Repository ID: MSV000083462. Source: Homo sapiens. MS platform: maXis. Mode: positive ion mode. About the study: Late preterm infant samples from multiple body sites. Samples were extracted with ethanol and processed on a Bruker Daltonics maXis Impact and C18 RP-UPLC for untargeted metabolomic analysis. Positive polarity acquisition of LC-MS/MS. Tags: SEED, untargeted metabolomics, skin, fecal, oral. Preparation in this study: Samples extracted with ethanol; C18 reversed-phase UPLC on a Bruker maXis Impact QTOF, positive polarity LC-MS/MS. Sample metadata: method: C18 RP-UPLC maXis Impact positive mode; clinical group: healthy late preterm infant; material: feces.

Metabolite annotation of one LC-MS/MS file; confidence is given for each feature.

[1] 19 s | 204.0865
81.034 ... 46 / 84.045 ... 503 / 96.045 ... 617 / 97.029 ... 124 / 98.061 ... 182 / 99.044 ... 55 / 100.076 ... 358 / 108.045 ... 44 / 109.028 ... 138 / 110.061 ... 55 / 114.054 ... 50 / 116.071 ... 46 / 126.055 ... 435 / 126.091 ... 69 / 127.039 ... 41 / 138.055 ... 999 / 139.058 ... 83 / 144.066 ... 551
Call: Composition C8H14NO5+; not identified further. Likely class: Organooxygen compounds. Confidence 0.92.
Peaks:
144.066 C6H10NO3+ (loss of C2H4O2)
138.055 C7H8NO2+ (loss of CH6O3)
127.039 C6H7O3+ (loss of C2H7NO2)
126.091 C7H12NO+ (loss of CH2O4)
126.055 C6H8NO2+ (loss of C2H6O3)
116.071 C5H10NO2+ (loss of C3H4O3)
114.054 C5H8NO2+ (loss of C3H6O3)
110.061 C6H8NO+ (loss of C2H6O4)
109.028 C6H5O2+ (loss of C2H9NO3)
108.045 C6H6NO+ (loss of C2H8O4)
100.076 C5H10NO+
99.044 C5H7O2+
98.061 C5H8NO+
97.029 C5H5O2+
96.045 C5H6NO+
84.045 C4H6NO+
81.034 C5H5O+

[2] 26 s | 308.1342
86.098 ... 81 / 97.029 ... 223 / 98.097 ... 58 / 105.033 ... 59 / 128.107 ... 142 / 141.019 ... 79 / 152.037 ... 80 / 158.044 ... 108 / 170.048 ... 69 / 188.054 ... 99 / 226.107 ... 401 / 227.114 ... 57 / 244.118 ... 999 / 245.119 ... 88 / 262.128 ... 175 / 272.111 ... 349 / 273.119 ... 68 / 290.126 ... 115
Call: C12H22NO8+; most likely C12H21NO8 as [M+H]+. No structure assigned. Likely class: Carboxylic acids and derivatives. Confidence 0.97.
Peaks:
272.111 C12H18NO6+ (loss of 2 H2O)
262.128 C11H20NO6+ (loss of CH2O2)
244.118 C11H18NO5+ (loss of CH2O2 + H2O)
226.107 C11H16NO4+ (loss of CH6O4)
188.054 C7H10NO5+
158.044 C6H8NO4+
141.019 C6H5O4+
128.107 C7H14NO+
105.033 C7H5O+
98.097 C6H12N+
97.029 C5H5O2+
86.098 C5H12N+
Structure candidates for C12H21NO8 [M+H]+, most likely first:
CC(C)CC(NC(=O)C1OC(O)C(O)C(O)C1O)C(=O)O (in silico), p=0.16
CC(C)CC(NC(=O)C(O)C(O)C(O)C(O)C=O)C(=O)O (in silico), p=0.05
not listed, p=0.79

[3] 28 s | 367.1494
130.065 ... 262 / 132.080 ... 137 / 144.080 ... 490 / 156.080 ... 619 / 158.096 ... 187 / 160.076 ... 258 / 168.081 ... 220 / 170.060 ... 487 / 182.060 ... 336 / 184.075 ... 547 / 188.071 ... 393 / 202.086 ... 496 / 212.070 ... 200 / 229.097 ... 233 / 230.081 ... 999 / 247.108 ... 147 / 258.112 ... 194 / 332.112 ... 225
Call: Best formula C17H22N2O7 as [M+H]+; not identified further.
Peaks:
332.112 C17H18NO6+ (loss of H2O + NH3)
258.112 C15H16NO3+
247.108 C13H15N2O3+
230.081 C13H12NO3+
229.097 C13H13N2O2+
202.086 C12H12NO2+
188.071 C11H10NO2+
184.075 C12H10NO+
182.060 C12H8NO+
170.060 C11H8NO+
168.081 C12H10N+
160.076 C10H10NO+
158.096 C11H12N+
156.080 C11H10N+
144.080 C10H10N+
132.080 C9H10N+
130.065 C9H8N+

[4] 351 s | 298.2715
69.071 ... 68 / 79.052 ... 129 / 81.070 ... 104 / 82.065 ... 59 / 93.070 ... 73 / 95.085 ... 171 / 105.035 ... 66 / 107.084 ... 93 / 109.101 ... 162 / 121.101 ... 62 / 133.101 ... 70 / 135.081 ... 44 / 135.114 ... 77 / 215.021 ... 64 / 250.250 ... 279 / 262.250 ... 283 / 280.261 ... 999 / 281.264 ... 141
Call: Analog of SPB 17:1;O2; mass difference +12.0000, +C. Likely C18H35NO2, observed as [M+H]+. The link is tentative.
Peaks:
280.261 C18H34NO+ (loss of H2O)
262.250 C18H32N+ (loss of 2 H2O)
250.250 C17H32N+ (loss of CH4O2)
133.101 C10H13+
121.101 C9H13+
109.101 C8H13+
107.084 C8H11+
95.085 C7H11+
93.070 C7H9+
82.065 C5H8N+
81.070 C6H9+
79.052 C6H7+
69.071 C5H9+

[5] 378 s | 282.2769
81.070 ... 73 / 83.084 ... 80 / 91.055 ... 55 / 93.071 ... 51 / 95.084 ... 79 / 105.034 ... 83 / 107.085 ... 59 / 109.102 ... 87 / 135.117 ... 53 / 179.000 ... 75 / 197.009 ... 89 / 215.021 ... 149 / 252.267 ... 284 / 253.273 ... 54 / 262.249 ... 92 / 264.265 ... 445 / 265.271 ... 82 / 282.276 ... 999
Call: Composition C18H36NO+; not identified further. Confidence 1.00.
Peaks:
282.276 precursor
264.265 C18H34N+ (loss of H2O)
252.267 C17H34N+ (loss of CH2O)
135.117 C10H15+
109.102 C8H13+
107.085 C8H11+
95.084 C7H11+
93.071 C7H9+
91.055 C7H7+
83.084 C6H11+
81.070 C6H9+

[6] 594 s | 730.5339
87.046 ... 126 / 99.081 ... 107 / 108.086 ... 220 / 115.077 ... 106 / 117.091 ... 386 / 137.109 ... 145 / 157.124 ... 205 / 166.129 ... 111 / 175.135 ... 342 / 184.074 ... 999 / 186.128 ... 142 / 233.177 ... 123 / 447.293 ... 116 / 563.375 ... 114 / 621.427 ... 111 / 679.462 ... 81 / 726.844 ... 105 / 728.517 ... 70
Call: Fragments are those of a phosphatidylcholine. Mass fits PC 32:2, C40H76NO8P, as [M+H]+. Only the total of carbons and double bonds is known.
Peaks:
186.128 C13H16N+
117.091 C6H13O2+
115.077 C6H11O2+
99.081 C6H11O+
